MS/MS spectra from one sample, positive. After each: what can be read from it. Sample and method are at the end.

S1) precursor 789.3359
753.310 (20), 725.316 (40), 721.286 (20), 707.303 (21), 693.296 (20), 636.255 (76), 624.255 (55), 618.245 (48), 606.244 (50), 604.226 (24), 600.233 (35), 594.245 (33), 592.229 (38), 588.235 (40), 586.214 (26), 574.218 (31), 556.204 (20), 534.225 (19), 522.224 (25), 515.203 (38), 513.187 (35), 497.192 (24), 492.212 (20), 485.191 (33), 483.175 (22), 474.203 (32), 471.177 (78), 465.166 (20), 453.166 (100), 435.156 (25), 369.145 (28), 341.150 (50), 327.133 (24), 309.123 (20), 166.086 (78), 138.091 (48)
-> Likely formula C41H48N4O12 ([M+H]+, ion C41H49N4O12+). Elutes at 5.8 min.
Peak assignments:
753.310 C41H45N4O10+
721.286 C40H41N4O9+
707.303 C39H47O12+
693.296 C39H41N4O8+
636.255 C33H38N3O10+
624.255 C32H38N3O10+
618.245 C33H36N3O9+
606.244 C32H36N3O9+
604.226 C29H36N2O12+•
600.233 C33H34N3O8+
594.245 C31H36N3O9+
592.229 C31H34N3O9+
588.235 C32H34N3O8+
586.214 C29H34N2O11+•
574.218 C31H32N3O8+
522.224 C28H32N3O7+
515.203 C26H31N2O9+
513.187 C26H29N2O9+
497.192 C26H29N2O8+
492.212 C27H30N3O6+
474.203 C27H28N3O5+
471.177 C24H27N2O8+
465.166 C25H25N2O7+
453.166 C24H25N2O7+
435.156 C24H23N2O6+
369.145 C20H21N2O5+
341.150 C19H21N2O4+
327.133 C18H19N2O4+
309.123 C18H17N2O3+
166.086 C9H12NO2+
138.091 C8H12NO+

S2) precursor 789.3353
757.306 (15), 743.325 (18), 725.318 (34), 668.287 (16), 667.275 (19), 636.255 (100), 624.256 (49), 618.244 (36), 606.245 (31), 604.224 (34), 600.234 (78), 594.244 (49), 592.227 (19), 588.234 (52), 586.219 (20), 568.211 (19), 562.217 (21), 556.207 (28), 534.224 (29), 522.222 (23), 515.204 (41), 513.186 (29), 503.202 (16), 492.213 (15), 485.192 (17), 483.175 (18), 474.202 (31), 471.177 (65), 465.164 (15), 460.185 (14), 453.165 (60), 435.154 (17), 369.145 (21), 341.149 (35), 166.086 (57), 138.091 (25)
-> Likely formula C41H48N4O12 ([M+H]+, ion C41H49N4O12+). Elutes at 5.2 min.
Peak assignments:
757.306 C40H45N4O11+
725.318 C40H45N4O9+
668.287 C39H42NO9+
636.255 C33H38N3O10+
618.244 C33H36N3O9+
606.245 C32H36N3O9+
604.224 C29H36N2O12+•
600.234 C33H34N3O8+
594.244 C31H36N3O9+
588.234 C32H34N3O8+
586.219 C32H32N3O8+
562.217 C30H32N3O8+
556.207 C31H30N3O7+
534.224 C29H32N3O7+
522.222 C28H32N3O7+
503.202 C25H31N2O9+
492.213 C27H30N3O6+
485.192 C25H29N2O8+
474.202 C27H28N3O5+
471.177 C24H27N2O8+
460.185 C26H26N3O5+
453.165 C24H25N2O7+
435.154 C24H23N2O6+
369.145 C20H21N2O5+
341.149 C19H21N2O4+
166.086 C9H12NO2+
138.091 C8H12NO+

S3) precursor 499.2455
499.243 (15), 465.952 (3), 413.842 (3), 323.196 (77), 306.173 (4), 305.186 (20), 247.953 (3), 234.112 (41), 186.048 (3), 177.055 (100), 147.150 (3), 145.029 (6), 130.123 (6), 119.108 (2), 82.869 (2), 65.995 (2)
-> Likely formula C27H34N2O7 ([M+H]+, ion C27H35N2O7+). Elutes at 5.3 min.
Peak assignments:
499.243 C27H35N2O7+ (precursor)
323.196 C17H27N2O4+
305.186 C17H25N2O3+
234.112 C13H16NO3+
177.055 C10H9O3+
145.029 C9H5O2+
130.123 C7H16NO+
Structure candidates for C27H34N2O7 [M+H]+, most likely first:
COc1cc(C=CC(=O)NCCCN(CCCCO)C(=O)C=Cc2ccc(O)c(OC)c2)ccc1O (in silico): 19%
COc1cc(C=CC(=O)N(CCCCNCCCO)C(=O)C=Cc2ccc(O)c(OC)c2)ccc1O (in silico): 3%
none of these: 78%

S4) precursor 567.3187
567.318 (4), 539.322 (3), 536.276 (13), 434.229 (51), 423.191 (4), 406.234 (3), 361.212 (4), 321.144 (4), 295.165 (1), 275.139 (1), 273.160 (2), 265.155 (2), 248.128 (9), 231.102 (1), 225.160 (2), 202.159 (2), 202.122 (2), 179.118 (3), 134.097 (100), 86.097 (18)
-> Likely formula C31H42N4O6 ([M+H]+, ion C31H43N4O6+). Elutes at 4.9 min.
Peak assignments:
567.318 C31H43N4O6+ (precursor)
536.276 C30H38N3O6+
434.229 C22H32N3O6+
423.191 C24H27N2O5+
321.144 C16H21N2O5+
248.128 C14H18NO3+
134.097 C9H12N+
86.097 C5H12N+
Structure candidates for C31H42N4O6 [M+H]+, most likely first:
CNC(Cc1ccccc1)C(=O)NC1C(=O)NC(CC(C)C)C(=O)NC(C(=O)O)Cc2ccc(cc2)OC1C(C)C (in silico): 12%
CCC(C)C1NC(=O)C(NC(=O)C(Cc2ccccc2)NC)C(C(C)C)Oc2ccc(cc2)CC(C(=O)O)NC1=O (in silico): 8%
none of these: 80%

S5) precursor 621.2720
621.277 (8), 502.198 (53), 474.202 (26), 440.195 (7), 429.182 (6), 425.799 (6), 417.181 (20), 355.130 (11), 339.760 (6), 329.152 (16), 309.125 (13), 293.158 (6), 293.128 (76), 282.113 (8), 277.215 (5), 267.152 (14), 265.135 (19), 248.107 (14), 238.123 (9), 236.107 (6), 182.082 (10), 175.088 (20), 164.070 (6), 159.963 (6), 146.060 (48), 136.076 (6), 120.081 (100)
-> Ion formula C36H37N4O6+; adduct and structure open. Elutes at 5.2 min.
Peak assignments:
621.277 C36H37N4O6+ (precursor)
502.198 C28H28N3O6+
474.202 C27H28N3O5+
429.182 C26H25N2O4+
417.181 C25H25N2O4+
355.130 C19H19N2O5+
309.125 C18H17N2O3+
293.128 C18H17N2O2+
282.113 C17H16NO3+
265.135 C17H17N2O+
248.107 C17H14NO+
238.123 C16H16NO+
236.107 C16H14NO+
182.082 C9H12NO3+
175.088 C10H11N2O+
164.070 C9H10NO2+
146.060 C9H8NO+
136.076 C8H10NO+
120.081 C8H10N+

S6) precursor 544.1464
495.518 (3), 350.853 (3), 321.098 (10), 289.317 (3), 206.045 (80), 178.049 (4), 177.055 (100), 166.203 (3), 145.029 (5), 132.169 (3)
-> Likely formula C26H25NO12 ([M+H]+, ion C26H26NO12+). Elutes at 4.9 min.
Peak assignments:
321.098 C16H17O7+
206.045 C10H8NO4+
177.055 C10H9O3+
145.029 C9H5O2+

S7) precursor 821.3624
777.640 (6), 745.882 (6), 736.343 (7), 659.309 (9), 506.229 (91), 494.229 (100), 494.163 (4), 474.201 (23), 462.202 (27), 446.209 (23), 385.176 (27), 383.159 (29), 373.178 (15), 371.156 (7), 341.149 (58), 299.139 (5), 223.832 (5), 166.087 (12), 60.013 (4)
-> Likely formula C42H52N4O13 ([M+H]+, ion C42H53N4O13+). Elutes at 6.0 min.
Peak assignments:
736.343 C39H50N3O11+
659.309 C36H43N4O8+
506.229 C28H32N3O6+
494.229 C27H32N3O6+
474.201 C27H28N3O5+
462.202 C26H28N3O5+
446.209 C26H28N3O4+
385.176 C21H25N2O5+
341.149 C19H21N2O4+
299.139 C17H19N2O3+
166.087 C9H12NO2+
Structure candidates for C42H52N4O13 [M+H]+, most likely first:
C=CC1=C(C)C(CC2=NC(=C3c4[nH]c(Cc5[nH]c(C=O)c(C)c5CCOC5OC(CO)C(O)C(O)C5O)c(C)c4C(=O)C3C(=O)OC)C(CCC(=O)OC)C2C)NC1=O (in silico): 11%
none of these: 89%

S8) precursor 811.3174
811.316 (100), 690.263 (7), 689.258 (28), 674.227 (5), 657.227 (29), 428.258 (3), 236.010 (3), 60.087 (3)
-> Likely formula C41H48N4O12 ([M+Na]+, ion C41H48N4NaO12+). Class: Tetrapyrroles and derivatives. This ion alone may not settle the call. Elutes at 5.8 min.
Peak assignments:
811.316 C41H48N4NaO12+ (precursor)
657.227 C39H33N2O8+

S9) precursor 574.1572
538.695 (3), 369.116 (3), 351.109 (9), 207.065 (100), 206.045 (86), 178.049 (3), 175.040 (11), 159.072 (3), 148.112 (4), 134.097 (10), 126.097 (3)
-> Likely formula C27H27NO13 ([M+H]+, ion C27H28NO13+). Elutes at 4.8 min.
Peak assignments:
351.109 C17H19O8+
207.065 C11H11O4+
206.045 C10H8NO4+
175.040 C10H7O3+
148.112 C10H14N+
134.097 C9H12N+

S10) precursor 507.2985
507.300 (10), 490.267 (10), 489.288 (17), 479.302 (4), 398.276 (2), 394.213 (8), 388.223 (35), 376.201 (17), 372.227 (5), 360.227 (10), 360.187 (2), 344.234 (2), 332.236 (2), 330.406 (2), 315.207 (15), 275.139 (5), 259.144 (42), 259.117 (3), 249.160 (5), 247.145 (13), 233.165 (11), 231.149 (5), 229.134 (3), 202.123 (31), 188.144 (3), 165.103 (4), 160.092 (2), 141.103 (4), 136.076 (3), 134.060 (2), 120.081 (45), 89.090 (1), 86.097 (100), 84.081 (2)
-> Likely formula C29H38N4O4 ([M+H]+, ion C29H39N4O4+). Class: Carboxylic acids and derivatives. Elutes at 5.4 min.
Peak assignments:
507.300 C29H39N4O4+ (precursor)
489.288 C29H37N4O3+
394.213 C23H28N3O3+
388.223 C21H30N3O4+
376.201 C23H26N3O2+
372.227 C21H30N3O3+
360.227 C20H30N3O3+
315.207 C19H27N2O2+
275.139 C15H19N2O3+
259.144 C15H19N2O2+
249.160 C14H21N2O2+
247.145 C14H19N2O2+
233.165 C14H21N2O+
231.149 C14H19N2O+
202.123 C13H16NO+
165.103 C9H13N2O+
141.103 C7H13N2O+
120.081 C8H10N+
86.097 C5H12N+
Structure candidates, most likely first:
CCC(C)C1NC(=O)C(NC(=O)C(N)Cc2ccccc2)C(C(C)C)Oc2ccc(cc2)C=CNC1=O as [M+H]+ (in silico): 6%
CC(C)CC1NC(=O)C(NC(=O)C(N)Cc2ccccc2)C(C(C)C)Oc2ccc(cc2)C(O)CNC1=O as [M+H-H2O]+: 4%
none of these: 90%

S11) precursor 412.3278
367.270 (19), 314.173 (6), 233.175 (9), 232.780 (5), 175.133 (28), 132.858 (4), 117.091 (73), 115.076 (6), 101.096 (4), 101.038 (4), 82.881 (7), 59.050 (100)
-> Likely formula C20H42O7 ([M+NH4]+, ion C20H46NO7+). Elutes at 5.7 min.
Peak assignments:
367.270 C18H39O7+
175.133 C9H19O3+
117.091 C6H13O2+
115.076 C6H11O2+
101.096 C6H13O+
101.038 C8H5+
59.050 C3H7O+
Structure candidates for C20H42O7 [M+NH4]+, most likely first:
CCOC(C)COC(C)COC(C)COC(C)COC(C)COC(C)CO: 24%
CCOCC(C)OCC(C)OCC(C)OCC(C)OCC(C)OCC(C)O: 20%
none of these: 56%

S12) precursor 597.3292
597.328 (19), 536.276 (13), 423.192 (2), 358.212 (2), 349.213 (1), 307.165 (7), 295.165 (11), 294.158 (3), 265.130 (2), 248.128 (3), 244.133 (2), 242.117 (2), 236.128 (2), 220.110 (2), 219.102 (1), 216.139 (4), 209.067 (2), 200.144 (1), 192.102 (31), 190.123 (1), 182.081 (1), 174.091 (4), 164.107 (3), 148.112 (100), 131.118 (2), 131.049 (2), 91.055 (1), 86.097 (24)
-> Likely formula C32H44N4O7 ([M+H]+, ion C32H45N4O7+). Elutes at 5.2 min.
Peak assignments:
597.328 C32H45N4O7+ (precursor)
536.276 C30H38N3O6+
307.165 C16H23N2O4+
295.165 C15H23N2O4+
192.102 C11H14NO2+
174.091 C11H12NO+
148.112 C10H14N+
86.097 C5H12N+

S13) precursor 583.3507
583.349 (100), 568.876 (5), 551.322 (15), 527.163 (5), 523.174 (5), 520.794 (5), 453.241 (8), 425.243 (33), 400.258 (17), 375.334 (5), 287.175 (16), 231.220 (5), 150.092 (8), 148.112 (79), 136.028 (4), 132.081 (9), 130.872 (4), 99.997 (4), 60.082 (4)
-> Likely formula C32H46N4O6 ([M+H]+, ion C32H47N4O6+). Elutes at 4.7 min.
Peak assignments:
583.349 C32H47N4O6+ (precursor)
551.322 C31H43N4O5+
425.243 C25H33N2O4+
400.258 C23H34N3O3+
287.175 C17H23N2O2+
150.092 C9H12NO+
148.112 C10H14N+
132.081 C9H10N+
60.082 C3H10N+

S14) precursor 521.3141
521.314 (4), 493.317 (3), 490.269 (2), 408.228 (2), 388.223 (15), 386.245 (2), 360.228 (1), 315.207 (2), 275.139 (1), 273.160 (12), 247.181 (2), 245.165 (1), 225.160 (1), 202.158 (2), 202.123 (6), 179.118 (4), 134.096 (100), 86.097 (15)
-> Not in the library, but it fragments like cyFLLY-dc (CC(C)CC1NC(=O)C(NC(=O)C(N)Cc2ccccc2)C(C(C)C)Oc2ccc(cc2)C=CNC1=O) offset by +14.0157 = +CH2. Formula C30H40N4O4, [M+H]+. The link is tentative. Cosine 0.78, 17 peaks. Elutes at 5.5 min.
Peak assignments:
521.314 C30H41N4O4+ (precursor)
493.317 C29H41N4O3+
490.269 C29H36N3O4+
408.228 C24H30N3O3+
388.223 C21H30N3O4+
386.245 C22H32N3O3+
360.228 C20H30N3O3+
315.207 C19H27N2O2+
275.139 C15H19N2O3+
273.160 C16H21N2O2+
247.181 C15H23N2O+
245.165 C15H21N2O+
225.160 C12H21N2O2+
202.158 C14H20N+
202.123 C13H16NO+
179.118 C10H15N2O+
134.096 C9H12N+
86.097 C5H12N+

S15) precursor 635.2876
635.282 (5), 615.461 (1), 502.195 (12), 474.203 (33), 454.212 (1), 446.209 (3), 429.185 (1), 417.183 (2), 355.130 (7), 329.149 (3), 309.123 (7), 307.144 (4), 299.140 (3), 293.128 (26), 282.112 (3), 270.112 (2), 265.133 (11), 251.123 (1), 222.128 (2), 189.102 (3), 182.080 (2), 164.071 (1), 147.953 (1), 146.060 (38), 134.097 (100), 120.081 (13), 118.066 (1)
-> Likely formula C37H38N4O6 ([M+H]+, ion C37H39N4O6+). Elutes at 5.2 min.
Peak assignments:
635.282 C37H39N4O6+ (precursor)
502.195 C28H28N3O6+
474.203 C27H28N3O5+
355.130 C19H19N2O5+
309.123 C18H17N2O3+
307.144 C19H19N2O2+
293.128 C18H17N2O2+
265.133 C17H17N2O+
146.060 C9H8NO+
134.097 C9H12N+
120.081 C8H10N+

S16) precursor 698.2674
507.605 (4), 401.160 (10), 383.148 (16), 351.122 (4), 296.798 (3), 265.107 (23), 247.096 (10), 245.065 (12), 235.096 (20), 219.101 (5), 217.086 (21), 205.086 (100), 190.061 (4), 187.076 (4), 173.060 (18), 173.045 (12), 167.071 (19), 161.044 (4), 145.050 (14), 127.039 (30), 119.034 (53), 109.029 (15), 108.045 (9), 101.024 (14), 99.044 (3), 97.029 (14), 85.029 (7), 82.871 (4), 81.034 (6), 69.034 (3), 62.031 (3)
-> Likely formula C32H40O16 ([M+NH4]+, ion C32H44NO16+). Class: Lignan glycosides. Elutes at 5.3 min.
Peak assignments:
401.160 C22H25O7+
383.148 C22H23O6+
351.122 C21H19O5+
265.107 C14H17O5+
247.096 C14H15O4+
245.065 C10H13O7+
235.096 C13H15O4+
219.101 C13H15O3+
217.086 C13H13O3+
205.086 C12H13O3+
187.076 C12H11O2+
173.060 C11H9O2+
173.045 C7H9O5+
167.071 C9H11O3+
145.050 C6H9O4+
127.039 C6H7O3+
119.034 C4H7O4+
109.029 C6H5O2+
101.024 C4H5O3+
97.029 C5H5O2+
85.029 C4H5O2+
81.034 C5H5O+
Structure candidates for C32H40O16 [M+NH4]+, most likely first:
COC(=O)CC(=O)OCC1OC(Oc2c(OC)cc(C3OCC4C(c5cc(OC)c(O)c(OC)c5)OCC34)cc2OC)C(O)C(O)C1O (in silico): 13%
none of these: 87%

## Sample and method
Organism: Aglaonema commutatum
MS platform: Orbitrap Fusion
Run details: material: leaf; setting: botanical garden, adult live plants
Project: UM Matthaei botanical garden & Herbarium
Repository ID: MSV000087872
